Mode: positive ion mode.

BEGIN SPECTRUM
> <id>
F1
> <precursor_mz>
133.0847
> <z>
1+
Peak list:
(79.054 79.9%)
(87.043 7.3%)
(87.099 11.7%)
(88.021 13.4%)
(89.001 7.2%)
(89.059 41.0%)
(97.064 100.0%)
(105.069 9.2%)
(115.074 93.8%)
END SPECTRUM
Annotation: Unassigned. RT 42 s.

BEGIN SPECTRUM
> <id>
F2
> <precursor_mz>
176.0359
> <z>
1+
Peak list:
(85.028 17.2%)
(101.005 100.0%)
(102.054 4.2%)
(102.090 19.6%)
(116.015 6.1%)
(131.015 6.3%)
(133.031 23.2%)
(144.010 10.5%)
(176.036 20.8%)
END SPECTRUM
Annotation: The ion is C6H10NO3S+. Estimated probability 0.97. RT 21 s.
Assigned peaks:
176.036 = precursor
144.010 = C5H6NO2S+ (CH4O lost)
133.031 = C5H9O2S+ (HNCO lost)
131.015 = C5H7O2S+ (CH3NO lost)
116.015 = C4H6NOS+ (C2H4O2 lost)
102.054 = C4H8NO2+ (C2H2OS lost)
101.005 = C4H5OS+ (C2H5NO2 lost)
85.028 = C4H5O2+ (C2H5NOS lost)

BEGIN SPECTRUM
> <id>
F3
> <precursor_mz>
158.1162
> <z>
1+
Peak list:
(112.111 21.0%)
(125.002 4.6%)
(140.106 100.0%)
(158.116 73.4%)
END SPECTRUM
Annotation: Likely formula C8H15NO2 ([M+H]+, ion C8H16NO2+). Estimated probability 0.87. RT 80 s.
Assigned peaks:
158.116 = precursor
140.106 = C8H14NO+ (H2O lost)
112.111 = C7H14N+ (CH2O2 lost)

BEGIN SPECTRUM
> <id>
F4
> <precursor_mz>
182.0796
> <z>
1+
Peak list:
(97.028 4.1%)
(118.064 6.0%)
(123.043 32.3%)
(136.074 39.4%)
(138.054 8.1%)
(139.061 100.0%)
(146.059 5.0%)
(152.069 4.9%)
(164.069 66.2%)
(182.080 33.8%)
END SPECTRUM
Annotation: Likely formula C9H11NO3 ([M+H]+, ion C9H12NO3+). Estimated probability 0.93. RT 99 s.
Assigned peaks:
182.080 = precursor
164.069 = C9H10NO2+ (H2O lost)
152.069 = C8H10NO2+ (CH2O lost)
146.059 = C9H8NO+ (2 H2O lost)
139.061 = C7H9NO2+•
138.054 = C7H8NO2+ (C2H4O lost)
136.074 = C8H10NO+ (CH2O2 lost)
123.043 = C7H7O2+ (C2H5NO lost)
118.064 = C8H8N+ (CH2O2 + H2O lost)
97.028 = C5H5O2+ (C4H7NO lost)

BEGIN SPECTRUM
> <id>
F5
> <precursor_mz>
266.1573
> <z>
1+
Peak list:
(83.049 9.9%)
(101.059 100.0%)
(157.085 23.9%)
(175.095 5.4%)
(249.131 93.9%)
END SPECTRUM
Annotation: The ion is C11H24NO6+. Estimated probability 0.99. RT 89 s.
Assigned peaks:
249.131 = C11H21O6+ (NH3 lost)
175.095 = C8H15O4+ (C3H9NO2 lost)
157.085 = C8H13O3+ (C3H11NO3 lost)
101.059 = C5H9O2+ (C6H15NO4 lost)
83.049 = C5H7O+ (C6H17NO5 lost)

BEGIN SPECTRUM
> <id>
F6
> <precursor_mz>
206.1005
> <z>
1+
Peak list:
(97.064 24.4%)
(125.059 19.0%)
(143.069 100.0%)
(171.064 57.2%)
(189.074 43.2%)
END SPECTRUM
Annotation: Likely formula C8H12O5 ([M+NH4]+, ion C8H16NO5+). Estimated probability 0.96. RT 38 s.
Assigned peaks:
189.074 = C8H13O5+ (NH3 lost)
171.064 = C8H11O4+ (H2O + NH3 lost)
143.069 = C7H11O3+ (CH5NO2 lost)
125.059 = C7H9O2+ (CH7NO3 lost)
97.064 = C6H9O+ (C2H7NO4 lost)

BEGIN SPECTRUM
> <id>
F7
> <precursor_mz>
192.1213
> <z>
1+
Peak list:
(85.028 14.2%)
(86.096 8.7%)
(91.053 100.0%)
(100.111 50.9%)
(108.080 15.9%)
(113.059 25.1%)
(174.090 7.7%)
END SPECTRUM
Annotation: Tentative composition C8H18NO4+. Estimated probability 0.80. RT 123 s.
Assigned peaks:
113.059 = C6H9O2+ (C2H9NO2 lost)
108.080 = C7H10N+ (CH8O4 lost)
100.111 = C6H14N+ (C2H4O4 lost)
91.053 = C7H7+ (CH11NO4 lost)
86.096 = C5H12N+ (C3H6O4 lost)
85.028 = C4H5O2+ (C4H13NO2 lost)

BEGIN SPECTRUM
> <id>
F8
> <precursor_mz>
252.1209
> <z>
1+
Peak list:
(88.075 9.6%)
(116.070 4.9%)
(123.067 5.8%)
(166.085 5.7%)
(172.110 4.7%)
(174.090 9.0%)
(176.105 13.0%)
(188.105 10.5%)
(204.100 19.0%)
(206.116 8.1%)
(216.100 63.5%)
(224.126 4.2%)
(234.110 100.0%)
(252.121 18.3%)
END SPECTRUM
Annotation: Likely formula C13H17NO4 ([M+H]+, ion C13H18NO4+). Estimated probability 0.94. RT 117 s.
Assigned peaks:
252.121 = precursor
234.110 = C13H16NO3+ (H2O lost)
224.126 = C12H18NO3+ (CO lost)
216.100 = C13H14NO2+ (2 H2O lost)
206.116 = C12H16NO2+ (CH2O2 lost)
204.100 = C12H14NO2+ (CH4O2 lost)
188.105 = C12H14NO+ (CH2O2 + H2O lost)
176.105 = C11H14NO+ (C2H4O3 lost)
174.090 = C11H12NO+ (C2H6O3 lost)
172.110 = C12H14N+ (CH4O4 lost)
166.085 = C9H12NO2+ (C4H6O2 lost)
116.070 = C5H10NO2+ (C8H8O2 lost)
88.075 = C4H10NO+ (C9H8O3 lost)

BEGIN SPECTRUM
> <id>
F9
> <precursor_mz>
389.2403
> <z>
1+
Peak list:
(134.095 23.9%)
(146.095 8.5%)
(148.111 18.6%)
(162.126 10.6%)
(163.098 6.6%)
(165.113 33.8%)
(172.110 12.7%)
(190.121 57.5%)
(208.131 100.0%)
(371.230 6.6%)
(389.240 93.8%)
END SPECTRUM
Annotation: Likely formula C22H32N2O4 ([M+H]+, ion C22H33N2O4+). Estimated probability 0.95. RT 124 s.
Assigned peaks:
389.240 = precursor
371.230 = C22H31N2O3+ (H2O lost)
208.131 = C12H18NO2+ (C10H15NO2 lost)
190.121 = C12H16NO+ (C10H17NO3 lost)
172.110 = C12H14N+
165.113 = C10H15NO+•
162.126 = C11H16N+
148.111 = C10H14N+
146.095 = C10H12N+
134.095 = C9H12N+

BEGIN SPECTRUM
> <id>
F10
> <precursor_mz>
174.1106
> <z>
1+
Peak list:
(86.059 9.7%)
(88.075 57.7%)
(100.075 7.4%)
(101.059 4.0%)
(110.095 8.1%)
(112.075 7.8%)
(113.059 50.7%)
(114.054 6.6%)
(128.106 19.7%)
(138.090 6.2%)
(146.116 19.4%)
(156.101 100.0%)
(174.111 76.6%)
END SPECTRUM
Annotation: Likely formula C8H15NO3 ([M+H]+, ion C8H16NO3+). Estimated probability 0.89. RT 27 s.
Assigned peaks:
174.111 = precursor
156.101 = C8H14NO2+ (H2O lost)
146.116 = C7H16NO2+ (CO lost)
138.090 = C8H12NO+ (2 H2O lost)
128.106 = C7H14NO+ (CH2O2 lost)
114.054 = C5H8NO2+ (C3H8O lost)
113.059 = C6H9O2+ (C2H7NO lost)
112.075 = C6H10NO+ (C2H6O2 lost)
110.095 = C7H12N+ (CH2O2 + H2O lost)
101.059 = C5H9O2+ (C3H7NO lost)
100.075 = C5H10NO+ (C3H6O2 lost)
88.075 = C4H10NO+ (C4H6O2 lost)
86.059 = C4H8NO+ (C4H8O2 lost)

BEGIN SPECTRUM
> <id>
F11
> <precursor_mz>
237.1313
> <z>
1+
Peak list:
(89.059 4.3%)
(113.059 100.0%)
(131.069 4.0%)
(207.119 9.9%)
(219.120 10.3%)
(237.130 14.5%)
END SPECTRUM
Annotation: Likely formula C10H20O6 ([M+H]+, ion C10H21O6+). Estimated probability 0.91. RT 103 s.
Assigned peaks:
237.130 = precursor
219.120 = C10H19O5+ (H2O lost)
131.069 = C6H11O3+ (C4H10O3 lost)
113.059 = C6H9O2+ (C4H12O4 lost)
89.059 = C4H9O2+ (C6H12O4 lost)

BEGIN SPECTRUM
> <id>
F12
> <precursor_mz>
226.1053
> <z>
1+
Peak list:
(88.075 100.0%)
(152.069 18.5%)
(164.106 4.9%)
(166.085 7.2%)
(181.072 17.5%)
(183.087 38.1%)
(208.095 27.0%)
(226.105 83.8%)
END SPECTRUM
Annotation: Likely formula C11H15NO4 ([M+H]+, ion C11H16NO4+). Estimated probability 0.98. RT 57 s.
Assigned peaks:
226.105 = precursor
208.095 = C11H14NO3+ (H2O lost)
183.087 = C9H13NO3+•
181.072 = C9H11NO3+•
166.085 = C9H12NO2+ (C2H4O2 lost)
164.106 = C10H14NO+ (CH2O3 lost)
152.069 = C8H10NO2+ (C3H6O2 lost)
88.075 = C4H10NO+ (C7H6O3 lost)
Possible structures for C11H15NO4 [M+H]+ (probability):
CC1=CC(=O)C(N(CCO)CCO)=CC1=O: 0.07
CC1=CC2(O)OCCN(CCO)C2=CC1=O: 0.04
something else: 0.89

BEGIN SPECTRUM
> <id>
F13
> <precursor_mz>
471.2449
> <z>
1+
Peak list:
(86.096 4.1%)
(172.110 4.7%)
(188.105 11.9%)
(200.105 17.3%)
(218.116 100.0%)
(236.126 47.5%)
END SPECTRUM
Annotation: The ion is C26H35N2O6+. Estimated probability 0.98. RT 117 s.
Assigned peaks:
236.126 = C13H18NO3+
218.116 = C13H16NO2+
200.105 = C13H14NO+
188.105 = C12H14NO+
172.110 = C12H14N+
86.096 = C5H12N+

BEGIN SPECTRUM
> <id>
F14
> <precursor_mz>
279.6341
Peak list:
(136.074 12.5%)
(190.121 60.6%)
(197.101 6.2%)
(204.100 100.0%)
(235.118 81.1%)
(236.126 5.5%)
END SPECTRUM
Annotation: Not annotated. RT 61 s.

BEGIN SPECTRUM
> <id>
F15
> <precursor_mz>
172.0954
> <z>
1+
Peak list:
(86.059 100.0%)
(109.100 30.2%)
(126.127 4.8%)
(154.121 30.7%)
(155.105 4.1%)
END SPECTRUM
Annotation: Likely formula C8H13NO3 ([M+H]+, ion C8H14NO3+). Estimated probability 0.90. RT 126 s.
Assigned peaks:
86.059 = C4H8NO+ (C4H6O2 lost)

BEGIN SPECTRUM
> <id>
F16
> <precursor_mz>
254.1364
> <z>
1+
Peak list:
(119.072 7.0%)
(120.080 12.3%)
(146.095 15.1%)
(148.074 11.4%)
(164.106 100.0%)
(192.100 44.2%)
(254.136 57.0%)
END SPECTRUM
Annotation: Likely formula C13H19NO4 ([M+H]+, ion C13H20NO4+). Estimated probability 0.99. RT 124 s.
Assigned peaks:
254.136 = precursor
192.100 = C11H14NO2+ (C2H6O2 lost)
164.106 = C10H14NO+ (C3H6O3 lost)
148.074 = C9H10NO+ (C4H10O3 lost)
146.095 = C10H12N+ (C3H8O4 lost)
120.080 = C8H10N+ (C5H10O4 lost)
Possible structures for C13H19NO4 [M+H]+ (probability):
O=Cc1ccc(N(CCO)CCOCCO)cc1 (in silico): 0.15
something else: 0.85

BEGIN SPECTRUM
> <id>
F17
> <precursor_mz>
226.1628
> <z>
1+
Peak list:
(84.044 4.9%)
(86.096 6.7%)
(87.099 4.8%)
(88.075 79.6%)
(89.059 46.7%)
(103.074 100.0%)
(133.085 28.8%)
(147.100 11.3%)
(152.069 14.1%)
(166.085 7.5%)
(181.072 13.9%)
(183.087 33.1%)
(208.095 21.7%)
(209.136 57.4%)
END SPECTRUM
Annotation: The ion is C9H24NO5+. Class: Organooxygen compounds. Estimated probability 1.00. RT 70 s.
Assigned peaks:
209.136 = C9H21O5+ (NH3 lost)
147.100 = C7H15O3+ (C2H9NO2 lost)
133.085 = C6H13O3+ (C3H11NO2 lost)
103.074 = C5H11O2+ (C4H13NO3 lost)
89.059 = C4H9O2+ (C5H15NO3 lost)

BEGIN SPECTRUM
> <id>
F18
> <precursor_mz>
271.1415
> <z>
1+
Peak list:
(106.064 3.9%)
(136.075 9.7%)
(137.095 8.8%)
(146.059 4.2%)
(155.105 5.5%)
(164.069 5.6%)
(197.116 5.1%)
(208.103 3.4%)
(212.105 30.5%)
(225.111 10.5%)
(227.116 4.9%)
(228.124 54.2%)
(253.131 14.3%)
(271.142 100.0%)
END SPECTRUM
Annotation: Likely formula C16H18N2O2 ([M+H]+, ion C16H19N2O2+). Estimated probability 0.93. RT 128 s.
Assigned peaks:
271.142 = precursor
253.131 = C16H17N2O+ (H2O lost)
228.124 = C14H16N2O+•
227.116 = C14H15N2O+ (C2H4O lost)
212.105 = C14H14NO+ (C2H5NO lost)
164.069 = C9H10NO2+ (C7H9N lost)
155.105 = C9H15O2+ (C7H4N2 lost)
146.059 = C9H8NO+ (C7H11NO lost)
137.095 = C9H13O+ (C7H6N2O lost)
136.075 = C8H10NO+ (C8H9NO lost)
106.064 = C7H8N+ (C9H11NO2 lost)

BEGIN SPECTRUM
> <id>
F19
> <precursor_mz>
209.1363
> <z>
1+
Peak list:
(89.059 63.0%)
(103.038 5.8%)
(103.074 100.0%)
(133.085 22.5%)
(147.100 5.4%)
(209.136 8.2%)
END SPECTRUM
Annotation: The ion is C9H21O5+. Class: Organooxygen compounds. Estimated probability 1.00. RT 75 s.
Assigned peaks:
209.136 = precursor
147.100 = C7H15O3+ (C2H6O2 lost)
133.085 = C6H13O3+ (C3H8O2 lost)
103.074 = C5H11O2+ (C4H10O3 lost)
103.038 = C4H7O3+ (C5H14O2 lost)
89.059 = C4H9O2+ (C5H12O3 lost)

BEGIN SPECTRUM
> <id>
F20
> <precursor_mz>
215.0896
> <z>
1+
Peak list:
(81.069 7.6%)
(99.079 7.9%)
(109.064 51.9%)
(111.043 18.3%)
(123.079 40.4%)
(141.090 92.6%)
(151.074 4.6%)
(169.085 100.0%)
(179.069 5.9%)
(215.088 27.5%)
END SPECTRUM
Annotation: Likely formula C10H14O5 ([M+H]+, ion C10H15O5+). Estimated probability 0.97. RT 47 s.
Assigned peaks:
215.088 = precursor
179.069 = C10H11O3+ (2 H2O lost)
169.085 = C9H13O3+ (CH2O2 lost)
151.074 = C9H11O2+ (CH2O2 + H2O lost)
141.090 = C8H13O2+ (C2H2O3 lost)
123.079 = C8H11O+ (C2H4O4 lost)
111.043 = C6H7O2+ (C4H8O3 lost)
109.064 = C7H9O+ (C3H6O4 lost)
99.079 = C6H11O+ (C4H4O4 lost)
81.069 = C6H9+ (C4H6O5 lost)

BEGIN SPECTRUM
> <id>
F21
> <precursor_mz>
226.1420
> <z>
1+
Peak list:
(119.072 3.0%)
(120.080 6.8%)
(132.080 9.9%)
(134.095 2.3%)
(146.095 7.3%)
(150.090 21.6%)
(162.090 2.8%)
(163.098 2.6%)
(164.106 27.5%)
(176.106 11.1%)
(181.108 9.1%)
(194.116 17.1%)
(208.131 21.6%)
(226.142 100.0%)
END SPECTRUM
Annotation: Likely formula C12H19NO3 ([M+H]+, ion C12H20NO3+). Estimated probability 1.00. RT 88 s.
Assigned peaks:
226.142 = precursor
208.131 = C12H18NO2+ (H2O lost)
194.116 = C11H16NO2+ (CH4O lost)
181.108 = C10H15NO2+•
176.106 = C11H14NO+ (CH6O2 lost)
164.106 = C10H14NO+ (C2H6O2 lost)
162.090 = C10H12NO+ (C2H8O2 lost)
150.090 = C9H12NO+ (C3H8O2 lost)
146.095 = C10H12N+ (C2H8O3 lost)
134.095 = C9H12N+ (C3H8O3 lost)
132.080 = C9H10N+ (C3H10O3 lost)
120.080 = C8H10N+ (C4H10O3 lost)
119.072 = C8H9N+•

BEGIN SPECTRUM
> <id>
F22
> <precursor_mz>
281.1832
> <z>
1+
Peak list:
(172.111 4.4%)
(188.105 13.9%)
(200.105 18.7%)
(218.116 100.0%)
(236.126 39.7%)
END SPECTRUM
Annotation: Tentative composition C15H25N2O3+. Estimated probability 0.65. RT 116 s.
Assigned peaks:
236.126 = C13H18NO3+ (C2H7N lost)
218.116 = C13H16NO2+ (C2H9NO lost)
200.105 = C13H14NO+ (C2H11NO2 lost)
188.105 = C12H14NO+ (C3H11NO2 lost)
172.111 = C12H14N+ (C3H11NO3 lost)

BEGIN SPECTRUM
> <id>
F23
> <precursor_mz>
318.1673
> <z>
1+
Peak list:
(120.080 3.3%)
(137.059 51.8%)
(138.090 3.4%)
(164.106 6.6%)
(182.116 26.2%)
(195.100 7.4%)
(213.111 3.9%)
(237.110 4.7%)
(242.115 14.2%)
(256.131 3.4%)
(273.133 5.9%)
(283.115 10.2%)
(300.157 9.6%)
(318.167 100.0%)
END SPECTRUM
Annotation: The ion is C18H24NO4+. Estimated probability 0.99. RT 129 s.
Assigned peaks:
318.167 = precursor
300.157 = C18H22NO3+ (H2O lost)
273.133 = C16H19NO3+•
256.131 = C16H18NO2+ (C2H6O2 lost)
242.115 = C15H16NO2+ (C3H8O2 lost)
237.110 = C13H17O4+ (C5H7N lost)
213.111 = C11H17O4+ (C7H7N lost)
195.100 = C11H15O3+ (C7H9NO lost)
182.116 = C10H16NO2+ (C8H8O2 lost)
164.106 = C10H14NO+ (C8H10O3 lost)
138.090 = C8H12NO+ (C10H12O3 lost)
137.059 = C8H9O2+ (C10H15NO2 lost)
120.080 = C8H10N+ (C10H14O4 lost)

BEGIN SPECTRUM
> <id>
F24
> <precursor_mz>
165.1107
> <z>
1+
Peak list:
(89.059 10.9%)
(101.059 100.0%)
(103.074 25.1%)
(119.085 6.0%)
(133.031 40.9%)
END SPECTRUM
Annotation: Likely formula C7H16O4 ([M+H]+, ion C7H17O4+). Estimated probability 0.99. RT 40 s.
Assigned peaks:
103.074 = C5H11O2+ (C2H6O2 lost)
101.059 = C5H9O2+ (C2H8O2 lost)
89.059 = C4H9O2+ (C3H8O2 lost)
Possible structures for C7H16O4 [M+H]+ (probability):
1,2,2,3-tetramethoxypropane, COCC(COC)(OC)OC: 0.10
2,3,4-trimethoxybutan-1-ol, COCC(OC)C(CO)OC: 0.06
something else: 0.84

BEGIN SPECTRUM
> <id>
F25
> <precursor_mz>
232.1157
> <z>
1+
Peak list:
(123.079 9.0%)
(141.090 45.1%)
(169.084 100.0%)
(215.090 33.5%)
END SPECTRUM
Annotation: The ion is C10H18NO5+. Estimated probability 1.00. RT 86 s.
Assigned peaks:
215.090 = C10H15O5+ (NH3 lost)
169.084 = C9H13O3+ (CH5NO2 lost)
141.090 = C8H13O2+ (C2H5NO3 lost)
123.079 = C8H11O+ (C2H7NO4 lost)

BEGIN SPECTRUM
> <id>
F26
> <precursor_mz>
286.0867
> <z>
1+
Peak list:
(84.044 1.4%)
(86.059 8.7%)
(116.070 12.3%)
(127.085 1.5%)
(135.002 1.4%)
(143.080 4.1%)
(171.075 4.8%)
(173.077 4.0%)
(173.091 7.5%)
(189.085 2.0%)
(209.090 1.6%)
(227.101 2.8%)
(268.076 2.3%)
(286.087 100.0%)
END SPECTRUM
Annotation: The ion is C10H17NNaO7+. This ion alone may not settle the call. Estimated probability 0.96. RT 23 s.
Assigned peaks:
286.087 = precursor
268.076 = C10H15NNaO6+ (H2O lost)
173.077 = C6H14NaO4+ (C4H3NO3 lost)
116.070 = C5H10NO2+ (C5H7NaO5 lost)
86.059 = C4H8NO+
84.044 = C4H6NO+

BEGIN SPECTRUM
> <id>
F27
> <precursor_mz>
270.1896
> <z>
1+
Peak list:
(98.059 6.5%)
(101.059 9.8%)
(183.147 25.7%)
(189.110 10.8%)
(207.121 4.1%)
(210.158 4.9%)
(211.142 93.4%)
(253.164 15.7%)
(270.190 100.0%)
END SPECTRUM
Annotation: Likely formula C12H23N5O2 ([M+H]+, ion C12H24N5O2+). Class: Carboxylic acids and derivatives. Estimated probability 0.96. RT 51 s.
Assigned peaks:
270.190 = precursor
253.164 = C12H21N4O2+ (NH3 lost)
211.142 = C11H19N2O2+ (CH5N3 lost)
210.158 = C11H20N3O+ (CH4N2O lost)
183.147 = C10H19N2O+ (C2H5N3O lost)
101.059 = C5H9O2+ (C7H15N5 lost)
98.059 = C5H8NO+ (C7H16N4O lost)
Possible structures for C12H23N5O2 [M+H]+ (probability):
cyclo(L-Leu-Arg), CC(C)CC1NC(=O)C(CCCNC(=N)N)NC1=O: 0.42
CCC(C)C1NC(=O)C(CCCNC(=N)N)NC1=O (in silico): 0.08
something else: 0.50

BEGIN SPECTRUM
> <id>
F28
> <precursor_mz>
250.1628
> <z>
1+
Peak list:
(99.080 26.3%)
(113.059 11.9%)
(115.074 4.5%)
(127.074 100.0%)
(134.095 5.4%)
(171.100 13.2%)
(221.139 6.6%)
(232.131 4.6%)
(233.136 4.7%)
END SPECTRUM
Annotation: Likely formula C11H20O5 ([M+NH4]+, ion C11H24NO5+). Estimated probability 0.98. RT 130 s.
Assigned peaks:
233.136 = C11H21O5+ (NH3 lost)
171.100 = C9H15O3+ (C2H9NO2 lost)
127.074 = C7H11O2+ (C4H13NO3 lost)
115.074 = C6H11O2+ (C5H13NO3 lost)
113.059 = C6H9O2+ (C5H15NO3 lost)
99.080 = C6H11O+ (C5H13NO4 lost)
Possible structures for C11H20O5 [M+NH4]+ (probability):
2-(2-hydroxyethoxy)ethyl 6-oxoheptanoate, CC(=O)CCCCC(=O)OCCOCCO: 0.35
something else: 0.65

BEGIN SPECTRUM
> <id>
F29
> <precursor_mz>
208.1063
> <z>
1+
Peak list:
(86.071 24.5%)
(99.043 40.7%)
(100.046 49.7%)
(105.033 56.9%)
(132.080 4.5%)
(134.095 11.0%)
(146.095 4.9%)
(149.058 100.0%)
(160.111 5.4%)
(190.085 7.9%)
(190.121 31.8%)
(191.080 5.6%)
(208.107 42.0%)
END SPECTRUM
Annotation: Likely formula C10H13N3O2 ([M+H]+, ion C10H14N3O2+). Estimated probability 0.95. RT 109 s.
Assigned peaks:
208.107 = precursor
191.080 = C10H11N2O2+ (NH3 lost)
149.058 = C9H9O2+ (CH5N3 lost)
134.095 = C9H12N+ (CH2N2O2 lost)
132.080 = C9H10N+ (CH4N2O2 lost)
105.033 = C7H5O+ (C3H9N3O lost)
99.043 = C5H7O2+ (C5H7N3 lost)
86.071 = C3H8N3+ (C7H6O2 lost)
Possible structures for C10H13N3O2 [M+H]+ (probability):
2-(diaminomethylideneamino)ethyl benzoate, N=C(N)NCCOC(=O)c1ccccc1: 0.42
something else: 0.58

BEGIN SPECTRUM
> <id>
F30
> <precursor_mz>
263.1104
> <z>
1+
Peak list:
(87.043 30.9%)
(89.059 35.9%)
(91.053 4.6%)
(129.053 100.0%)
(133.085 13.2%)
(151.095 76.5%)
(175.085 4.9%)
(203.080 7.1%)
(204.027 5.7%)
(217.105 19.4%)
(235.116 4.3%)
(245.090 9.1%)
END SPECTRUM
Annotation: The ion is C11H19O7+. Estimated probability 0.95. RT 89 s.
Assigned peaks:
235.116 = C10H19O6+ (CO lost)
217.105 = C10H17O5+ (CH2O2 lost)
151.095 = C6H15O4+ (C5H4O3 lost)
133.085 = C6H13O3+ (C5H6O4 lost)
129.053 = C6H9O3+ (C5H10O4 lost)
91.053 = C7H7+ (C4H12O7 lost)
89.059 = C4H9O2+ (C7H10O5 lost)
87.043 = C4H7O2+ (C7H12O5 lost)
Possible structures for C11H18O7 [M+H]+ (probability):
O=C1CCC(O)C(=O)OCCOCCOCCO1 (in silico): 0.08
CC(=COCCOCCOCCO)C(=O)OC=O: 0.04
1,4,7,10,13-pentaoxacyclohexadecane-14,16-dione, O=C1CC(=O)OCCOCCOCCOCCO1: 0.03
something else: 0.85

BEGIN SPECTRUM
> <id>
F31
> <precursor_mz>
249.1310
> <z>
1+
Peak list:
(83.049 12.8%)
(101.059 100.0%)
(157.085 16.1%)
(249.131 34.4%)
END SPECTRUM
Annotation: Tentative composition C11H21O6+. Estimated probability 0.69. RT 90 s.
Assigned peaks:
249.131 = precursor
157.085 = C8H13O3+ (C3H8O3 lost)
101.059 = C5H9O2+ (C6H12O4 lost)
83.049 = C5H7O+ (C6H14O5 lost)

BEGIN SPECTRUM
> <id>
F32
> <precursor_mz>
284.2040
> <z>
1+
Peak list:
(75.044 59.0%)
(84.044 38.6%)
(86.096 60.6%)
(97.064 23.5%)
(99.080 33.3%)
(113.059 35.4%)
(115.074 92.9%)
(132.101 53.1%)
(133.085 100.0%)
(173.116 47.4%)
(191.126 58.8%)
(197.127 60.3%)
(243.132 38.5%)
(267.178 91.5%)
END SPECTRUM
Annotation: The ion is C12H30NO6+. Estimated probability 1.00. RT 108 s.
Assigned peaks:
267.178 = C12H27O6+ (NH3 lost)
191.126 = C9H19O4+ (C3H11NO2 lost)
173.116 = C9H17O3+ (C3H13NO3 lost)
133.085 = C6H13O3+ (C6H17NO3 lost)
115.074 = C6H11O2+ (C6H19NO4 lost)
113.059 = C6H9O2+ (C6H21NO4 lost)
99.080 = C6H11O+ (C6H19NO5 lost)
97.064 = C6H9O+ (C6H21NO5 lost)
75.044 = C3H7O2+

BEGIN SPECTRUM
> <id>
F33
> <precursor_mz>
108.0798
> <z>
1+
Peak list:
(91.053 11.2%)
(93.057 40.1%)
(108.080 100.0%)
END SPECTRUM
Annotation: Likely formula C7H9N ([M+H]+, ion C7H10N+). Class: Benzene and substituted derivatives. Estimated probability 0.98. RT 34 s.
Assigned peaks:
108.080 = precursor
93.057 = C6H7N+•
91.053 = C7H7+ (NH3 lost)
Possible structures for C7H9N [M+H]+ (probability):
o-Toluidine, Cc1ccccc1N: 0.17
4-Methylaniline, Cc1ccc(N)cc1: 0.13
something else: 0.70

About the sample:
Species: Homo sapiens
Mass spectrometer: Q Exactive
Preparation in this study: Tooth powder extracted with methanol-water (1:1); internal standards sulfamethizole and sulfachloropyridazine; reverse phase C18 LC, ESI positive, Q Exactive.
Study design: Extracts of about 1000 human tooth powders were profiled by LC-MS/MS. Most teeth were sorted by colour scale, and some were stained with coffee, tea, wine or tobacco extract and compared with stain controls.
Material: tooth powder
Extract: methanol-water (1:1)
Clinical group: no disease reported
Method: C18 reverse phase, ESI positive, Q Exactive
Title: phase2 1000 teeth
Repository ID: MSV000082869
